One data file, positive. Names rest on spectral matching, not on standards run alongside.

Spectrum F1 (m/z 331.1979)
s (above 33% of base peak): 169.1336 [C9H17N2O+] 196.1439 [C10H18N3O+] 197.1293 [C10H17N2O2+] 214.1541 [C10H20N3O2+] | m (8-33%): 96.0507 103.0548 [C8H7+] 120.0809 [C8H10N+] 127.0844 129.0648 [C5H9N2O2+] 141.0643 [C6H9N2O2+] 152.1055 [C9H14NO+] 157.1329 [C8H17N2O+] 170.0848 198.1297 203.1357 224.1421 242.1534 [C14H18N4+•] 313.1852 [C14H25N4O4+ (H2O lost)]
Annotation: Likely formula C14H26N4O5 ([M+H]+, ion C14H27N4O5+). It comes off at 39 s.
Possible structures for C14H26N4O5 [M+H]+ (probability): 45% Gln-Leu-Ala, CC(C)CC(NC(=O)C(N)CCC(N)=O)C(=O)NC(C)C(=O)O | 11% Gln-Ile-Ala, CCC(C)C(NC(=O)C(N)CCC(N)=O)C(=O)NC(C)C(=O)O | 44% none of these

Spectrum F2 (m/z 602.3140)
s (above 33% of base peak): 189.1222 [C8H17N2O3+] 196.1439 [C10H18N3O+] 197.1289 [C10H17N2O2+] 214.1550 [C10H20N3O2+] 225.1250 396.1862 397.1716 584.3028 [C25H42N7O9+ (H2O lost)] | m (8-33%): 187.0705 [C7H11N2O4+] 224.1385 [C11H18N3O2+] 242.1487 [C11H20N3O3+] 244.0933 297.1555 351.1653 398.1768 468.2065 485.2348 602.3112 [C25H44N7O10+ (precursor)]
Annotation: Likely formula C25H43N7O10 ([M+H]+, ion C25H44N7O10+). It comes off at 143 s.

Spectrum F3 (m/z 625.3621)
s (above 33% of base peak): 344.1744 [C22H22N3O+] 468.2511 593.3353 [C33H45N4O6+ (CH4O lost)] | m (8-33%): 301.1561 343.1665 345.1770 469.2543 594.3376 622.0305 | w (below 8%): 289.1552 [C16H21N2O3+] 329.1509 470.2584 595.3442 [C33H47N4O6+ (CH2O lost)] 623.0345
Annotation: Likely formula C34H48N4O7 ([M+H]+, ion C34H49N4O7+). Likely class: Tetrapyrroles and derivatives. It comes off at 181 s.

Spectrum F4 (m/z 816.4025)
s (above 33% of base peak): 242.1500 [C11H20N3O3+] 256.1454 260.1607 274.1182 [C14H16N3O3+] 284.1392 [C16H18N3O2+] 412.1953 543.2911 544.2930 | m (8-33%): 159.0925 243.1347 246.1240 [C13H16N3O2+] 285.1427 301.1653 315.1459 371.1705 413.1994 446.2373 816.3967 [C41H54N9O9+ (precursor)]
Annotation: Likely formula C41H53N9O9 ([M+H]+, ion C41H54N9O9+). Likely class: Polypeptides. It comes off at 188 s.

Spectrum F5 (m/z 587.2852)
s (above 33% of base peak): 299.1394 [C17H19N2O3+] 464.2172 465.2248 466.2324 [C26H32N3O5+] | m (8-33%): 346.1910 [C22H24N3O+] 348.2078 [C22H26N3O+] 406.2104 [C24H28N3O3+] 421.2350 | w (below 8%): 297.1237 [C17H17N2O3+] 301.1545 [C17H21N2O3+] 333.1836 [C23H25O2+] 392.1965 405.2054 447.2119 [C28H31O5+] 462.2031 463.2057 467.2342
Annotation: Likely formula C33H38N4O6 ([M+H]+, ion C33H39N4O6+). Likely class: Tetrapyrroles and derivatives. It comes off at 202 s.
Possible structures for C33H38N4O6 [M+H]+ (probability): 22% C=CC1=C(C)C(Cc2[nH]c(C=c3[nH]c(=CC4=NC(=O)C(C)C4=CC)c(C)c3CCC(=O)O)c(CCC(=O)O)c2C)NC1=O | 78% none of these

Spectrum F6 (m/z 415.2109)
s (above 33% of base peak): 119.0854 [C9H11+] 135.0799 [C9H11O+] | m (8-33%): 107.0838 117.0693 [C9H9+] 121.1006 [C9H13+] 129.0581 161.1374 207.1336 219.1829 274.1364 295.2037 [C21H27O+] 297.2054 313.2079 337.1965 350.3296 357.2816 398.2452 413.2649
Annotation: Ion formula C24H31O6+; adduct and structure open. It comes off at 272 s.
Possible structures (probability): 23% COCC(Cc1ccc(OC)c(OC)c1)C(COC)Cc1cc(OC)c2c(c1)OCO2 as [M+H-H2O]+ | 5% Dimethyldibenzylidene sorbitol, Cc1ccc(C2OC3COC(c4ccc(C)c(C)c4)OC3C(C(O)CO)O2)cc1C as [M+H]+ | 72% none of these

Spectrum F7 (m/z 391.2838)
s (above 33% of base peak): 145.1012 [C11H13+] 149.1318 [C11H17+] 199.1494 213.1623 [C16H21+] 309.2581 [C23H33+ (CH6O4 lost)] 337.2519 [C24H33O+ (3 H2O lost)] 355.2627 [C24H35O2+ (2 H2O lost)] | m (8-33%): 133.1026 146.1055 147.1189 149.0991 159.1143 187.1469 [C14H19+] 201.1644 [C15H21+] 215.1816 227.1767 356.2628 373.2675
Annotation: Neutral formula C24H38O4 ([M+H]+); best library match 12-Ketolithocholic acid, SMILES CC(CCC(=O)O)C1CCC2C3CCC4CC(O)CCC4(C)C3CC(=O)C12C. Regioisomers cannot be ruled out by MS2. Class: Lipids and lipid-like molecules > Steroids and steroid derivatives. It comes off at 292 s.

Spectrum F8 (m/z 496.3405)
s (above 33% of base peak): 184.0735 [C5H15NO4P+] | m (8-33%): 104.1084 185.0769 258.1107 478.3234 496.3415 [C24H51NO7P+ (precursor)] | w (below 8%): 125.0003 [C2H6O4P+] 144.0131 164.1592 186.0789 217.0165 267.1588 [C15H23O4+] 337.2179 337.7026 347.2003 419.2613 437.1839 479.3326
Annotation: Ion formula C24H51NO7P+; adduct and structure open. Likely class: Glycerophospholipids. It comes off at 379 s.

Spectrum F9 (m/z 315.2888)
s (above 33% of base peak): 107.0855 [C8H11+] 121.1010 [C9H13+] 135.1170 [C10H15+] 149.1317 [C11H17+] 163.1463 [C12H19+] 177.1632 191.1771 247.2405 [C18H31+ (CH8O3 lost)] 265.2518 [C18H33O+ (CH6O2 lost)] | m (8-33%): 95.0841 [C7H11+] 97.0648 [C6H9O+] 97.0993 109.1021 111.0799 [C7H11O+] 111.1157 [C8H15+] 125.0951 [C8H13O+] 150.1359 248.2450
Annotation: Likely formula C19H38O3 ([M+H]+, ion C19H39O3+). Likely class: Fatty Acyls. It comes off at 580 s.

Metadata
Organism or sample type: Homo sapiens
Acquired on: maXis
Preparation in this study: C18 reversed-phase LC-MS/MS, positive polarity, maXis instrument.
Sample metadata: clinical group: inflammatory bowel disease; method: C18 LC-MS/MS, positive mode, maXis; material: stool
Dataset: IBD Biobank Stool Samples - C18-LC-MS/MS Positive Polarity
Keywords: Human, IBD, Stool
